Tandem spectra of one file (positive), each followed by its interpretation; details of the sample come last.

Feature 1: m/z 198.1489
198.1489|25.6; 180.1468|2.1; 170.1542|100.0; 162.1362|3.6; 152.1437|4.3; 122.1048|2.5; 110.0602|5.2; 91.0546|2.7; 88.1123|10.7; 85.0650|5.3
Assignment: The ion is C11H20NO2+. Estimated probability 1.00. Eluted at 468 s.
Peak formulas, by exact mass: 85.0650 = C5H9O+; 88.1123 = C5H14N+; 110.0602 = C6H8NO+ (C5H12O lost); 152.1437 = C10H18N+ (CH2O2 lost); 170.1542 = C10H20NO+ (CO lost); 198.1489 = C11H20NO2+ precursor

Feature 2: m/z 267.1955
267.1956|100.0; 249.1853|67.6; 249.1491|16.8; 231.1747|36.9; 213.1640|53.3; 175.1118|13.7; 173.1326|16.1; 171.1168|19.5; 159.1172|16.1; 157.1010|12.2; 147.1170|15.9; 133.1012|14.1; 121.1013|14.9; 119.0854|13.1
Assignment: Likely formula C16H26O3 ([M+H]+, ion C16H27O3+). Estimated probability 0.94. Eluted at 464 s.
Peak formulas, by exact mass: 119.0854 = C9H11+; 121.1013 = C9H13+; 133.1012 = C10H13+; 147.1170 = C11H15+; 171.1168 = C13H15+ (C3H12O3 lost); 173.1326 = C13H17+ (C3H10O3 lost); 213.1640 = C16H21+ (3 H2O lost); 231.1747 = C16H23O+ (2 H2O lost); 249.1853 = C16H25O2+ (H2O lost); 267.1956 = C16H27O3+ precursor

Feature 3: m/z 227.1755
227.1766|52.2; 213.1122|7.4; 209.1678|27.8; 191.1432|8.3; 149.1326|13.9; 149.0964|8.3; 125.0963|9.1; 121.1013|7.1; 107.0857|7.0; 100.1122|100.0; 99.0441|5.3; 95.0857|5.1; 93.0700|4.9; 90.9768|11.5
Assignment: The ion is C12H23N2O2+. Estimated probability 0.91. Eluted at 464 s.
Peak formulas, by exact mass: 93.0700 = C7H9+; 95.0857 = C7H11+; 99.0441 = C5H7O2+; 100.1122 = C6H14N+; 107.0857 = C8H11+; 121.1013 = C9H13+; 125.0963 = C8H13O+; 149.0964 = C10H13O+ (C2H10N2O lost); 149.1326 = C11H17+ (CH6N2O2 lost); 227.1766 = C12H23N2O2+ precursor

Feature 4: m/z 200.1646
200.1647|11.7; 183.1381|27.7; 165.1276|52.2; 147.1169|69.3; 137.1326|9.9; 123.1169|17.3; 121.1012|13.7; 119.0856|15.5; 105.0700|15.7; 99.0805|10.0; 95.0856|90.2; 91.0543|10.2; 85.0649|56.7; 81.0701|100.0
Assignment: The ion is C11H22NO2+. Estimated probability 0.96. Eluted at 466 s.
Peak formulas, by exact mass: 81.0701 = C6H9+; 85.0649 = C5H9O+; 91.0543 = C7H7+; 95.0856 = C7H11+; 99.0805 = C6H11O+; 105.0700 = C8H9+ (C3H13NO2 lost); 119.0856 = C9H11+ (C2H11NO2 lost); 121.1012 = C9H13+ (C2H9NO2 lost); 123.1169 = C9H15+ (C2H7NO2 lost); 137.1326 = C10H17+ (CH5NO2 lost); 147.1169 = C11H15+ (2 H2O + NH3 lost); 165.1276 = C11H17O+ (H2O + NH3 lost); 183.1381 = C11H19O2+ (NH3 lost); 200.1647 = C11H22NO2+ precursor

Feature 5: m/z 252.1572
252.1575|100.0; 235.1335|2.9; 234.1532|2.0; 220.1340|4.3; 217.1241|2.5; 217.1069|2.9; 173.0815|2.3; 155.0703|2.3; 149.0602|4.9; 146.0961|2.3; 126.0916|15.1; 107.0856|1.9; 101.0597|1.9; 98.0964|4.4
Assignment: The ion is C12H23NNaO3+. This ion alone may not settle the call. Estimated probability 0.98. Eluted at 453 s.
Peak formulas, by exact mass: 98.0964 = C6H12N+; 101.0597 = C5H9O2+; 107.0856 = C8H11+; 126.0916 = C7H12NO+; 146.0961 = C10H12N+; 155.0703 = C8H11O3+ (C4H12NNa lost); 252.1575 = C12H23NNaO3+ precursor

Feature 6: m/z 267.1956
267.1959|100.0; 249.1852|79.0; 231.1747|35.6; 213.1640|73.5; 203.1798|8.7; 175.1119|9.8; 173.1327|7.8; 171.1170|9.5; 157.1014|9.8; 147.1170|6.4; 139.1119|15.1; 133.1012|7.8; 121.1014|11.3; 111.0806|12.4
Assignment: Likely formula C16H26O3 ([M+H]+, ion C16H27O3+). Estimated probability 0.95. Eluted at 455 s.
Peak formulas, by exact mass: 111.0806 = C7H11O+; 121.1014 = C9H13+; 133.1012 = C10H13+; 139.1119 = C9H15O+; 147.1170 = C11H15+; 171.1170 = C13H15+ (C3H12O3 lost); 173.1327 = C13H17+ (C3H10O3 lost); 203.1798 = C15H23+ (CH2O2 + H2O lost); 213.1640 = C16H21+ (3 H2O lost); 231.1747 = C16H23O+ (2 H2O lost); 249.1852 = C16H25O2+ (H2O lost); 267.1959 = C16H27O3+ precursor

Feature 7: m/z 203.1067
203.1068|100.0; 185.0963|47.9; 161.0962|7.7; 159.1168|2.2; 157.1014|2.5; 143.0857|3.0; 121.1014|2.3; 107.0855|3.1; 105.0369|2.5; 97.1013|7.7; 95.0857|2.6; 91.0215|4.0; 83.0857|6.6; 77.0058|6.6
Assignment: The ion is C13H15O2+. Estimated probability 1.00. Eluted at 470 s.
Peak formulas, by exact mass: 83.0857 = C6H11+; 95.0857 = C7H11+; 107.0855 = C8H11+ (C5H4O2 lost); 121.1014 = C9H13+ (C4H2O2 lost); 143.0857 = C11H11+ (C2H4O2 lost); 157.1014 = C12H13+ (CH2O2 lost); 159.1168 = C12H15+ (CO2 lost); 161.0962 = C11H13O+ (C2H2O lost); 185.0963 = C13H13O+ (H2O lost); 203.1068 = C13H15O2+ precursor

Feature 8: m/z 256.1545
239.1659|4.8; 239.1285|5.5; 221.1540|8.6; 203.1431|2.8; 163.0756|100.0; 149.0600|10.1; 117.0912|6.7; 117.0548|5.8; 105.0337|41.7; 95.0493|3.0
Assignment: The ion is C13H22NO4+. Class: Benzene and substituted derivatives. Estimated probability 1.00. Eluted at 466 s.
Peak formulas, by exact mass: 105.0337 = C7H5O+; 117.0548 = C5H9O3+; 117.0912 = C6H13O2+; 163.0756 = C10H11O2+ (C3H11NO2 lost); 239.1285 = C13H19O4+ (NH3 lost)

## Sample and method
Source given for the study: environmental samples
Instrument: Q Exactive
Sample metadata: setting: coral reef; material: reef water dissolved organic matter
Data set: Moorea2021 Diel PearlJam Recharge
Keywords: Coral reefs, DOM
MassIVE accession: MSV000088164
